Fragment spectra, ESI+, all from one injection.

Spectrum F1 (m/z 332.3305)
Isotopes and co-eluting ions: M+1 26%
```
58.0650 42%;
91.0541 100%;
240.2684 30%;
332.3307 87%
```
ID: The ion is C23H42N+. Likely class: Benzene and substituted derivatives. Elutes at 438 s. Energy setting: 50.
Peaks: 58.0650 C3H8N+; 91.0541 C7H7+; 240.2684 C16H34N+ loss of C7H8; 332.3307 C23H42N+ (precursor)

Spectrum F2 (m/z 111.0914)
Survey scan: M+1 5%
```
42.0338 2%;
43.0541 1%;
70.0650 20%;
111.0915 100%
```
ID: The ion is C6H11N2+. Elutes at 438 s. Energy setting: 50.
Peaks: 42.0338 C2H4N+ loss of C4H7N; 70.0650 C4H8N+ loss of C2H3N; 111.0915 C6H11N2+ (precursor)

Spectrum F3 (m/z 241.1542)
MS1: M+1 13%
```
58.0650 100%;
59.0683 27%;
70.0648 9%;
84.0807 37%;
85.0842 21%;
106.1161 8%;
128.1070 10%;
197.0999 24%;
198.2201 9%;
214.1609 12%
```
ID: The ion is C12H21N2O3+. Elutes at 438 s. Energy setting: 50.
Peaks: 58.0650 C3H8N+; 70.0648 C4H8N+; 84.0807 C5H10N+; 128.1070 C7H14NO+
Ranked candidates for C12H17NO3 [M+NH4]+: Ethamivan, CCN(CC)C(=O)c1ccc(O)c(OC)c1, p=15%; something else, p=85%

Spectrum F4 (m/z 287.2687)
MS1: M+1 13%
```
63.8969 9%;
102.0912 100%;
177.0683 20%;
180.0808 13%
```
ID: The ion is C16H35N2O2+. Elutes at 438 s. Energy setting: 50.
Peaks: 102.0912 C5H12NO+

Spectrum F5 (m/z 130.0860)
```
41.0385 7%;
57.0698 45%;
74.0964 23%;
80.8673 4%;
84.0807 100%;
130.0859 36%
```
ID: C6H12NO2+; most likely C6H11NO2 as [M+H]+. No structure assigned. Elutes at 439 s. Energy setting: 50.
Peaks: 41.0385 C3H5+ loss of C3H7NO2; 57.0698 C4H9+ loss of C2H3NO2; 74.0964 C4H12N+ loss of C2O2; 84.0807 C5H10N+ loss of CH2O2; 130.0859 C6H12NO2+ (precursor)
Ranked candidates for C6H11NO2 [M+H]+: Pipecolic acid, O=C(O)C1CCCCN1, p=21%; 2-imino-4-methylpentanoic acid, CC(C)CC(=N)C(=O)O, p=3%; something else, p=76%

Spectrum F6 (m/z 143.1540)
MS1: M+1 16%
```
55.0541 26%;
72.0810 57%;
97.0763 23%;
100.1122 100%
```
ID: The ion is C8H19N2+. Elutes at 440 s. Energy setting: 50.
Peaks: 55.0541 C4H7+ loss of C4H12N2; 72.0810 C4H10N+ loss of C4H9N; 100.1122 C6H14N+ loss of C2H5N

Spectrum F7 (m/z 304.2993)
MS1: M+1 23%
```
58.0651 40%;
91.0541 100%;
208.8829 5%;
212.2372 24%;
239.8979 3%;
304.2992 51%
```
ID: The ion is C21H38N+. Likely class: Benzene and substituted derivatives. Elutes at 440 s. Energy setting: 50.
Peaks: 58.0651 C3H8N+; 91.0541 C7H7+; 212.2372 C14H30N+ loss of C7H8; 304.2992 C21H38N+ (precursor)

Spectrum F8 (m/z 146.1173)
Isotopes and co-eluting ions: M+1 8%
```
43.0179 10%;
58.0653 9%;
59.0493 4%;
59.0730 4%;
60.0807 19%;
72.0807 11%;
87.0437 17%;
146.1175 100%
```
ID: Level 3: related to the [M+H]+ ion of Valine betaine, CC(C)C(C(=O)[O-])[N+](C)(C)C, with -CH2 (-14.0157 Da). 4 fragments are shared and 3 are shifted. Likely C7H15NO2, observed as [M+H]+. Probably one CH2 fewer (demethylated form or lower homolog); the site is not known. Treat the relationship as a lead only. Elutes at 440 s. Energy setting: 50.
Peaks: 43.0179 C2H3O+; 58.0653 C3H8N+ loss of C4H8O2; 59.0493 C3H7O+ loss of C4H9NO; 60.0807 C3H10N+ loss of C4H6O2; 72.0807 C4H10N+ loss of C3H6O2; 87.0437 C4H7O2+ loss of C3H9N; 146.1175 C7H16NO2+ (precursor)

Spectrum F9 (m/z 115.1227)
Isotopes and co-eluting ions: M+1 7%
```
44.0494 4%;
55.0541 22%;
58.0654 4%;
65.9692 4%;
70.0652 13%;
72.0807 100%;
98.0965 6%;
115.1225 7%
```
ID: C6H15N2+; most likely C6H14N2 as [M+H]+. No structure assigned. Elutes at 441 s. Energy setting: 50.
Peaks: 44.0494 C2H6N+ loss of C4H9N; 55.0541 C4H7+ loss of C2H8N2; 70.0652 C4H8N+ loss of C2H7N; 72.0807 C4H10N+ loss of C2H5N; 98.0965 C6H12N+ loss of NH3; 115.1225 C6H15N2+ (precursor)
Ranked candidates for C6H14N2 [M+H]+: 2,4,5-trimethylimidazolidine, CC1NC(C)C(C)N1, p=5%; 2-methyl-1,3-diazepane, CC1NCCCCN1, p=4%; N'-ethenylbutane-1,4-diamine, C=CNCCCCN, p=4%; 2-(aziridin-1-yl)-2-methylpropan-1-amine, CC(C)(CN)N1CC1, p=3%; something else, p=84%

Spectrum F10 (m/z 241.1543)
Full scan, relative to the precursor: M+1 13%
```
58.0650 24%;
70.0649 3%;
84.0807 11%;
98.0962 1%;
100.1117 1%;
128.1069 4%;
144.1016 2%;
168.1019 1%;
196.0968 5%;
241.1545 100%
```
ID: The ion is C12H21N2O3+. Likely class: Carboxylic acids and derivatives. Elutes at 441 s. Energy setting: 50.
Peaks: 58.0650 C3H8N+; 70.0649 C4H8N+; 84.0807 C5H10N+; 98.0962 C6H12N+; 128.1069 C7H14NO+; 144.1016 C7H14NO2+ loss of C5H7NO; 168.1019 C9H14NO2+ loss of C3H7NO; 196.0968 C10H14NO3+ loss of C2H7N; 241.1545 C12H21N2O3+ (precursor)
Ranked candidates: N,N-dimethyl-prolyl-proline, C[N+]1(C)CCCC1C(=O)N1CCCC1C(=O)O as [M]+, p=30%; CN(C)CCC=CC(=O)N1CCCC1C(=O)O as [M+H]+ (in silico), p=3%; something else, p=67%

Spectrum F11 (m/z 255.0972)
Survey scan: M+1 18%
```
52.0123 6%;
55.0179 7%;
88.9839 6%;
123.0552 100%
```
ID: The ion is C11H15N2O5+. Elutes at 442 s. Energy setting: 50.
Peaks: 55.0179 C3H3O+; 123.0552 C6H7N2O+

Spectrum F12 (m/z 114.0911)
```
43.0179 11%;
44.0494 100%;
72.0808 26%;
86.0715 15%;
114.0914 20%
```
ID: The ion is C6H12NO+. Elutes at 442 s. Energy setting: 50.
Peaks: 43.0179 C2H3O+ loss of C4H9N; 44.0494 C2H6N+ loss of C4H6O; 72.0808 C4H10N+ loss of C2H2O; 114.0914 C6H12NO+ (precursor)

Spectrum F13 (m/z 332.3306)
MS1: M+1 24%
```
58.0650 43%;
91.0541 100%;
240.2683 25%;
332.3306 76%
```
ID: The ion is C23H42N+. Likely class: Benzene and substituted derivatives. Elutes at 442 s. Energy setting: 50.
Peaks: 58.0650 C3H8N+; 91.0541 C7H7+; 240.2683 C16H34N+ loss of C7H8; 332.3306 C23H42N+ (precursor)

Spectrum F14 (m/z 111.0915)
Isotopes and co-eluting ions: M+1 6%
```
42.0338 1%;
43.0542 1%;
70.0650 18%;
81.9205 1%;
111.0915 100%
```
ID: The ion is C6H11N2+. Elutes at 442 s. Energy setting: 50.
Peaks: 42.0338 C2H4N+ loss of C4H7N; 43.0542 C3H7+ loss of C3H4N2; 70.0650 C4H8N+ loss of C2H3N; 111.0915 C6H11N2+ (precursor)

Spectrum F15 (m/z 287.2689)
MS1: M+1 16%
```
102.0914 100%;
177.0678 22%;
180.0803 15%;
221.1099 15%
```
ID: The ion is C16H35N2O2+. Elutes at 442 s. Energy setting: 50.
Peaks: 102.0914 C5H12NO+

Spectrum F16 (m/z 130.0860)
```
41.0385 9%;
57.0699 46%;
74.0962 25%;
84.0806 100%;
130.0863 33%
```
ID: C6H12NO2+; most likely C6H11NO2 as [M+H]+. No structure assigned. Elutes at 443 s. Energy setting: 50.
Peaks: 41.0385 C3H5+ loss of C3H7NO2; 57.0699 C4H9+ loss of C2H3NO2; 74.0962 C4H12N+ loss of C2O2; 84.0806 C5H10N+ loss of CH2O2; 130.0863 C6H12NO2+ (precursor)
Ranked candidates for C6H11NO2 [M+H]+: Pipecolic acid, O=C(O)C1CCCCN1, p=21%; 2-imino-4-methylpentanoic acid, CC(C)CC(=N)C(=O)O, p=3%; something else, p=76%

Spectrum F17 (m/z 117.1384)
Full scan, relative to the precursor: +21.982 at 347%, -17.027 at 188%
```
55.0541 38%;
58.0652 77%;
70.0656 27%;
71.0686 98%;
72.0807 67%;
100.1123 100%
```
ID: C6H17N2+; most likely C6H16N2 as [M+H]+. No structure assigned. Likely class: Organonitrogen compounds. Elutes at 444 s. Energy setting: 50.
Peaks: 55.0541 C4H7+ loss of C2H10N2; 58.0652 C3H8N+ loss of C3H9N; 72.0807 C4H10N+ loss of C2H7N; 100.1123 C6H14N+ loss of NH3

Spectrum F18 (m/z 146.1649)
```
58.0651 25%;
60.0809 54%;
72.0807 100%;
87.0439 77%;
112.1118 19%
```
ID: C7H20N3+; most likely C7H19N3 as [M+H]+. No structure assigned. Elutes at 444 s. Energy setting: 50.
Peaks: 58.0651 C3H8N+ loss of C4H12N2; 60.0809 C3H10N+ loss of C4H10N2; 72.0807 C4H10N+ loss of C3H10N2
Ranked candidates for C7H19N3 [M+H]+: spermidine, NCCCCNCCCN, p=38%; 1-N-(3-aminopropyl)butane-1,3-diamine, CC(N)CCNCCCN, p=3%; N,N-Bis(3-aminopropyl)methylamine, CN(CCCN)CCCN, p=3%; something else, p=56%

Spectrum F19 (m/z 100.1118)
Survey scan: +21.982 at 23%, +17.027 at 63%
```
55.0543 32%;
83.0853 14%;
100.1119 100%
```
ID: The ion is C6H14N+. Elutes at 444 s. Energy setting: 50.
Peaks: 55.0543 C4H7+ loss of C2H7N; 83.0853 C6H11+ loss of NH3; 100.1119 C6H14N+ (precursor)

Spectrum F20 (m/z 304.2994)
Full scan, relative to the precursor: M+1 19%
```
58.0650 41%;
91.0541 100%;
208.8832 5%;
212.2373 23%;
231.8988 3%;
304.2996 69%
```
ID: The ion is C21H38N+. Likely class: Benzene and substituted derivatives. Elutes at 445 s. Energy setting: 50.
Peaks: 58.0650 C3H8N+; 91.0541 C7H7+; 212.2373 C14H30N+ loss of C7H8; 304.2996 C21H38N+ (precursor)

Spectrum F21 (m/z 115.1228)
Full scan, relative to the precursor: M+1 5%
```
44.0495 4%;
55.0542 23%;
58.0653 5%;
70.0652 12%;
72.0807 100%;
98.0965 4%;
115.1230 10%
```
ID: C6H15N2+; most likely C6H14N2 as [M+H]+. No structure assigned. Elutes at 445 s. Energy setting: 50.
Peaks: 44.0495 C2H6N+ loss of C4H9N; 55.0542 C4H7+ loss of C2H8N2; 58.0653 C3H8N+ loss of C3H7N; 70.0652 C4H8N+ loss of C2H7N; 72.0807 C4H10N+ loss of C2H5N; 98.0965 C6H12N+ loss of NH3; 115.1230 C6H15N2+ (precursor)
Ranked candidates for C6H14N2 [M+H]+: 2,4,5-trimethylimidazolidine, CC1NC(C)C(C)N1, p=5%; 2-methyl-1,3-diazepane, CC1NCCCCN1, p=4%; N'-ethenylbutane-1,4-diamine, C=CNCCCCN, p=4%; 2-(aziridin-1-yl)-2-methylpropan-1-amine, CC(C)(CN)N1CC1, p=3%; something else, p=84%

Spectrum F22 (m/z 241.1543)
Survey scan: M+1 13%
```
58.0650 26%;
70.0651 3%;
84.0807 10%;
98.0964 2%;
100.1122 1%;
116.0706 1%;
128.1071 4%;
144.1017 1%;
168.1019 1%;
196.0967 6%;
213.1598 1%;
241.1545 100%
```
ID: The ion is C12H21N2O3+. Likely class: Carboxylic acids and derivatives. Elutes at 446 s. Energy setting: 50.
Peaks: 58.0650 C3H8N+; 70.0651 C4H8N+; 84.0807 C5H10N+; 98.0964 C6H12N+; 128.1071 C7H14NO+; 144.1017 C7H14NO2+ loss of C5H7NO; 168.1019 C9H14NO2+ loss of C3H7NO; 196.0967 C10H14NO3+ loss of C2H7N; 241.1545 C12H21N2O3+ (precursor)
Ranked candidates: N,N-dimethyl-prolyl-proline, C[N+]1(C)CCCC1C(=O)N1CCCC1C(=O)O as [M]+, p=30%; CN(C)CCC=CC(=O)N1CCCC1C(=O)O as [M+H]+ (in silico), p=3%; something else, p=67%

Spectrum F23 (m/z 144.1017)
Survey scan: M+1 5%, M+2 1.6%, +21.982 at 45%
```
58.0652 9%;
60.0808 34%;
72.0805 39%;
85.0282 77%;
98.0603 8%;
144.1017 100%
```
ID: The ion is C7H14NO2+. Elutes at 446 s. Energy setting: 50.
Peaks: 58.0652 C3H8N+ loss of C4H6O2; 60.0808 C3H10N+ loss of C4H4O2; 72.0805 C4H10N+ loss of C3H4O2; 85.0282 C4H5O2+ loss of C3H9N; 98.0603 C5H8NO+ loss of C2H6O; 144.1017 C7H14NO2+ (precursor)

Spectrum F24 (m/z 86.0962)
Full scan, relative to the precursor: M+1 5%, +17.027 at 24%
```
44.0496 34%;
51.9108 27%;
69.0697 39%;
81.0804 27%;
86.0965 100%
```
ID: The ion is C5H12N+. May be an in-source fragment. Elutes at 446 s. Energy setting: 50.
Peaks: 44.0496 C2H6N+ loss of C3H6; 69.0697 C5H9+ loss of NH3; 86.0965 C5H12N+ (precursor)

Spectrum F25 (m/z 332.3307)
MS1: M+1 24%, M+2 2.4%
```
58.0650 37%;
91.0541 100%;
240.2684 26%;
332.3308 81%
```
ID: The ion is C23H42N+. Likely class: Benzene and substituted derivatives. Elutes at 447 s. Energy setting: 50.
Peaks: 58.0650 C3H8N+; 91.0541 C7H7+; 240.2684 C16H34N+ loss of C7H8; 332.3308 C23H42N+ (precursor)

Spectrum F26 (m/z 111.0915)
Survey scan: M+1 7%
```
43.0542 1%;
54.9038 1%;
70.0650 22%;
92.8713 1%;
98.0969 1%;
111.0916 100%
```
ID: The ion is C6H11N2+. Elutes at 447 s. Energy setting: 50.
Peaks: 43.0542 C3H7+ loss of C3H4N2; 70.0650 C4H8N+ loss of C2H3N; 111.0916 C6H11N2+ (precursor)

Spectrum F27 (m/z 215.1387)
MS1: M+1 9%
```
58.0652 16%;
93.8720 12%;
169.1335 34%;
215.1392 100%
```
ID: The ion is C10H19N2O3+. Likely class: Carboxylic acids and derivatives. Elutes at 447 s. Energy setting: 50.
Peaks: 58.0652 C3H8N+; 169.1335 C9H17N2O+ loss of CH2O2; 215.1392 C10H19N2O3+ (precursor)

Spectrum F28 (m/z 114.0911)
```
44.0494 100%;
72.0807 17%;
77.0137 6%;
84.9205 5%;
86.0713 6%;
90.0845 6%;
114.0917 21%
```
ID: The ion is C6H12NO+. Elutes at 447 s. Energy setting: 50.
Peaks: 44.0494 C2H6N+ loss of C4H6O; 72.0807 C4H10N+ loss of C2H2O; 114.0917 C6H12NO+ (precursor)

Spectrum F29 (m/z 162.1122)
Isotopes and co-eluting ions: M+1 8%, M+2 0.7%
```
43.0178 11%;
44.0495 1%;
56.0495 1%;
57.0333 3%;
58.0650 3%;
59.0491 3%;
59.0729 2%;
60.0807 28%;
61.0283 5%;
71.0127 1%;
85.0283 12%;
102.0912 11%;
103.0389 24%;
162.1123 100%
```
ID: The ion is C7H16NO3+. Likely class: Organonitrogen compounds. Elutes at 448 s. Energy setting: 50.
Peaks: 43.0178 C2H3O+; 57.0333 C3H5O+; 58.0650 C3H8N+; 59.0491 C3H7O+; 60.0807 C3H10N+; 61.0283 C2H5O2+; 71.0127 C3H3O2+ loss of C4H13NO; 85.0283 C4H5O2+ loss of C3H11NO; 102.0912 C5H12NO+ loss of C2H4O2; 103.0389 C4H7O3+ loss of C3H9N; 162.1123 C7H16NO3+ (precursor)

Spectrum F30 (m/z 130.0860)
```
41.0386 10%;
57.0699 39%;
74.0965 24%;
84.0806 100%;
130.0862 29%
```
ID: C6H12NO2+; most likely C6H11NO2 as [M+H]+. No structure assigned. Elutes at 448 s. Energy setting: 50.
Peaks: 41.0386 C3H5+ loss of C3H7NO2; 57.0699 C4H9+ loss of C2H3NO2; 74.0965 C4H12N+ loss of C2O2; 84.0806 C5H10N+ loss of CH2O2; 130.0862 C6H12NO2+ (precursor)
Ranked candidates for C6H11NO2 [M+H]+: Pipecolic acid, O=C(O)C1CCCCN1, p=21%; 2-imino-4-methylpentanoic acid, CC(C)CC(=N)C(=O)O, p=3%; something else, p=76%

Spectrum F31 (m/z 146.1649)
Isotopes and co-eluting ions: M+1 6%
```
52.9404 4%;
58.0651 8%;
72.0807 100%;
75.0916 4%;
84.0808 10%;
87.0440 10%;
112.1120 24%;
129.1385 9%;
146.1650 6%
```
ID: Putatively spermidine (C7H19N3, [M+H]+): NCCCCNCCCN. Compound class: Organonitrogen compounds. Elutes at 449 s. Energy setting: 50.
Peaks: 58.0651 C3H8N+ loss of C4H12N2; 72.0807 C4H10N+ (*CCCCN); 75.0916 C3H11N2+ loss of C4H9N; 129.1385 C7H17N2+ loss of NH3; 146.1650 C7H20N3+ (precursor)

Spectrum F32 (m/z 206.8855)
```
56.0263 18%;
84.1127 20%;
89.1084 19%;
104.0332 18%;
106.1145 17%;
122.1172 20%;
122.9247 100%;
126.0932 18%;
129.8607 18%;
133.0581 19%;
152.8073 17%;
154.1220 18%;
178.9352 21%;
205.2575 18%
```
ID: No annotation. Elutes at 449 s. Energy setting: 50.

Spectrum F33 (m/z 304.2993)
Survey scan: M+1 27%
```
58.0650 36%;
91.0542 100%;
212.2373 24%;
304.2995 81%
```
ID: Benzododecinium, CCCCCCCCCCCC[N+](C)(C)Cc1ccccc1 or a close isomer (C21H38N, [M]+). Likely class: Benzene and substituted derivatives. Elutes at 450 s. Energy setting: 50.
Peaks: 58.0650 C3H8N+; 91.0542 C7H7+; 212.2373 C14H30N+ loss of C7H8; 304.2995 C21H38N+ (precursor)
Ranked candidates for C21H38N [M]+: Benzododecinium, CCCCCCCCCCCC[N+](C)(C)Cc1ccccc1, p=97%; something else, p=3%

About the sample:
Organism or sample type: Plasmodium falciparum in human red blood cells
Acquired on: Thermo Orbitrap Exploris 240
Sample: treatment: vehicle (DMSO); health: infected; time: 8 h; material: red blood cells; strain: PfD7-GFP; chromatography: HILIC; Atlantis Premier BEH Z-HILIC (100 x 2.1mm, 1.7um)
Title: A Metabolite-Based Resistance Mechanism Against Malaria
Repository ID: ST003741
